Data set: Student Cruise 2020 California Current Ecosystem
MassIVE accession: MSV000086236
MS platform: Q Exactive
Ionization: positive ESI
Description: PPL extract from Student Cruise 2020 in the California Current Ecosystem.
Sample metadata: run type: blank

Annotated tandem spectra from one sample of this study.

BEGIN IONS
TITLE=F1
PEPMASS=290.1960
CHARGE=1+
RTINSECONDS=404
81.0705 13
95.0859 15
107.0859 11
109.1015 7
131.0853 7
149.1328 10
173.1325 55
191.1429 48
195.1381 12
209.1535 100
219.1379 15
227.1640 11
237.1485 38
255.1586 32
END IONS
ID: Ion C14H28NO5+, likely [M+NH4]+ of C14H24O5; structure open.

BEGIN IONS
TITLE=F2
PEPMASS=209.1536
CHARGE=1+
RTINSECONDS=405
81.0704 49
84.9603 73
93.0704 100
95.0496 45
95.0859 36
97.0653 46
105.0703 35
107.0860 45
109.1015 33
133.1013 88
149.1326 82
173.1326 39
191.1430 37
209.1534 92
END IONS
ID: Composition C13H21O2+; not identified further. Possibly an in-source product of F1.

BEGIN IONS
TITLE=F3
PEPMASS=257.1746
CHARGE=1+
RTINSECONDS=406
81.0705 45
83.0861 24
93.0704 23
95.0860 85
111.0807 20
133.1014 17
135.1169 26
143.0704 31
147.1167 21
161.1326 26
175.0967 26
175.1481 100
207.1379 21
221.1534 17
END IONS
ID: Composition C14H25O4+; not identified further.

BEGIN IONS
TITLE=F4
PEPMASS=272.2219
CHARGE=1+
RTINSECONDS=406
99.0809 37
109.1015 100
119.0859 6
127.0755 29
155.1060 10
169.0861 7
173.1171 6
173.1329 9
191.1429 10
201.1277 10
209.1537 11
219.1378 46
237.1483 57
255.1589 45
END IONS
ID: Ion C15H30NO3+, likely [M+NH4]+ of C15H26O3; structure open.

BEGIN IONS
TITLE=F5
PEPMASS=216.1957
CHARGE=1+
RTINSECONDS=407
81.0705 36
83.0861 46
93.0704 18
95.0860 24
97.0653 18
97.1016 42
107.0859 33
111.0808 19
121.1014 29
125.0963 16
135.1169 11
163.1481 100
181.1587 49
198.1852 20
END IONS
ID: Composition C12H26NO2+; not identified further.

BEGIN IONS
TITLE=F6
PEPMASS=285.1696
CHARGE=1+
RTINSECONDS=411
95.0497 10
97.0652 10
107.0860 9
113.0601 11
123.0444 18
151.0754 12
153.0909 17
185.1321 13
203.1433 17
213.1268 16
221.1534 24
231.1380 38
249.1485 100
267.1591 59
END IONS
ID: Ion C15H25O5+, likely [M+H]+ of C15H24O5; structure open.

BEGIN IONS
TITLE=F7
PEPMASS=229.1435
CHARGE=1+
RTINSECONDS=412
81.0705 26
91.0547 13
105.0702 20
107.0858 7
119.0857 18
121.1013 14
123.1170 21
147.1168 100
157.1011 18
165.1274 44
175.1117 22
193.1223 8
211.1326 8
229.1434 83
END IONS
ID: Level 3: C12H20O4 | [M+H]+ | FA 12:2;O2 or isomer. Only the carbons, unsaturation and extra oxygens of the chain are known.

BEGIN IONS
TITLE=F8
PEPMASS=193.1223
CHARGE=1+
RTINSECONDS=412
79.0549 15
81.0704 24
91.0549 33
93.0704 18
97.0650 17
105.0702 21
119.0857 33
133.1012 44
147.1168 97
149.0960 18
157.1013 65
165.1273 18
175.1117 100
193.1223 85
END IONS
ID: Composition C12H17O2+; not identified further.

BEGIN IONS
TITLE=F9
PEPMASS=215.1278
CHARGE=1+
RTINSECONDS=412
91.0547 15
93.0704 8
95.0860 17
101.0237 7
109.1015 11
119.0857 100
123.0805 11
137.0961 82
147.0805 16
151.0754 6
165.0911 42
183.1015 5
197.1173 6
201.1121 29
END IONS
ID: Ion C11H19O4+, likely [M+H]+ of C11H18O4; structure open.
Ranked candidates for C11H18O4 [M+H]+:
  8% 3-cyclohexyl-4-methoxy-4-oxobutanoic acid, COC(=O)C(CC(=O)O)C1CCCCC1
  4% 2-(cyclohexylmethyl)-3-methoxy-3-oxopropanoic acid, COC(=O)C(CC1CCCCC1)C(=O)O
  88% none of these

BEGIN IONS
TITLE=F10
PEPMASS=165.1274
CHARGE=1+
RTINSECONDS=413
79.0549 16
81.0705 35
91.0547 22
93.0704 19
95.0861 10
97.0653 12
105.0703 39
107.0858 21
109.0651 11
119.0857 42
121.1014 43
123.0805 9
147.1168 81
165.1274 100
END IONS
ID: Composition C11H17O+; not identified further. Possibly formed in the source. May be an in-source fragment of F7.

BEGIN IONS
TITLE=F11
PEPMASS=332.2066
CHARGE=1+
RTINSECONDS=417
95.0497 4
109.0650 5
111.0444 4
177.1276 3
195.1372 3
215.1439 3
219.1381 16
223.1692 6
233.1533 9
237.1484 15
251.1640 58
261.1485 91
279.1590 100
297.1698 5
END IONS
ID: Ion C16H30NO6+, likely [M+NH4]+ of C16H26O6; structure open.

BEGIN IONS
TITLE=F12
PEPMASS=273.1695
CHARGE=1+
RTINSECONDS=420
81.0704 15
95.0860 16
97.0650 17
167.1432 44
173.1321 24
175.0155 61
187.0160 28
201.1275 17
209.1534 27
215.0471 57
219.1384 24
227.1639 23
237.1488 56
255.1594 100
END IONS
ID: Ion C14H25O5+, likely [M+H]+ of C14H24O5; structure open.
Ranked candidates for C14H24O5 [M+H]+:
  43% 3-oxotetradecanedioic acid, O=C(O)CCCCCCCCCCC(=O)CC(=O)O
  11% 2-oxotetradecanedioic acid, O=C(O)CCCCCCCCCCCC(=O)C(=O)O
  4% 8-[5-(carboxymethyl)oxolan-2-yl]octanoic acid, O=C(O)CCCCCCCC1CCC(CC(=O)O)O1
  42% none of these

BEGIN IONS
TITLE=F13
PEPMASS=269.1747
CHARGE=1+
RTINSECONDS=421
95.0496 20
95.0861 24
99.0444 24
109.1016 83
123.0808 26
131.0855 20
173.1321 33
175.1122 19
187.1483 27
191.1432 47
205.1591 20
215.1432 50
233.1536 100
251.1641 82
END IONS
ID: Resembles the [M+H-H2O]+ spectrum of FA 18:2;O3 (m/z 311.2217); the precursor differs by -C3H6. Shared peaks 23, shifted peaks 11. That gives C15H25O4+. The link is tentative.

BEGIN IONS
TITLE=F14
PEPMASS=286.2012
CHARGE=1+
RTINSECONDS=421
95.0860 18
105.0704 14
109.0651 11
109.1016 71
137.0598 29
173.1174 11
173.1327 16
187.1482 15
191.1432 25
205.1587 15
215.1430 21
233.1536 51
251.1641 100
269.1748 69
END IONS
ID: Ion C15H28NO4+, likely [M+NH4]+ of C15H24O4; structure open.

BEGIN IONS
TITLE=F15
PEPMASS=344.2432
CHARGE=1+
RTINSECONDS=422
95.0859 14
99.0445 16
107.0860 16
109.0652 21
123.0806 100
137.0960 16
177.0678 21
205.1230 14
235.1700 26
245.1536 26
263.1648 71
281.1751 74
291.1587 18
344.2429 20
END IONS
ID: Composition C18H34NO5+; not identified further.

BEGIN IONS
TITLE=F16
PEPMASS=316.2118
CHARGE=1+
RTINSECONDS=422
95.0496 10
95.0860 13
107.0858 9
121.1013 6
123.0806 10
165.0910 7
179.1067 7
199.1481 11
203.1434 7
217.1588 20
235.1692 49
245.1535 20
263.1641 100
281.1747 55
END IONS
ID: Ion C16H30NO5+, likely [M+NH4]+ of C16H26O5; structure open.

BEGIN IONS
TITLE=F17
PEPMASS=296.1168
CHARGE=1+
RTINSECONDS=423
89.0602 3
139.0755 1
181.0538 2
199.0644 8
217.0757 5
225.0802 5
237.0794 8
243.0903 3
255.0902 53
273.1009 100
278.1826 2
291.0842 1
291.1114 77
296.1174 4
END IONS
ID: Not annotated.

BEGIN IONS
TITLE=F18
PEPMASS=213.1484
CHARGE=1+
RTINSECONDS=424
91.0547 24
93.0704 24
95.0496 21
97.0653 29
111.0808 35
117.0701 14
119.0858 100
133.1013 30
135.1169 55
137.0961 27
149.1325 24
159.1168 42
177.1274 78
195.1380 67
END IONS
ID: Composition C12H21O3+; not identified further.

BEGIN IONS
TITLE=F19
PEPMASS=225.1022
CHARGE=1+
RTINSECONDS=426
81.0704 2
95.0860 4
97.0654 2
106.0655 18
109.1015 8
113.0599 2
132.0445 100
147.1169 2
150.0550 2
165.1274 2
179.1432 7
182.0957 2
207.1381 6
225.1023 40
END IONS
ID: Composition C14H13N2O+; not identified further.

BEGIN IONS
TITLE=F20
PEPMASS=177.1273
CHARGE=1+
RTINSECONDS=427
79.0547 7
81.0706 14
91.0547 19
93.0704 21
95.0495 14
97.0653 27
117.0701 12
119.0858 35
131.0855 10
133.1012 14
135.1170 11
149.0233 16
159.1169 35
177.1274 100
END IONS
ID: Composition C12H17O+; not identified further.
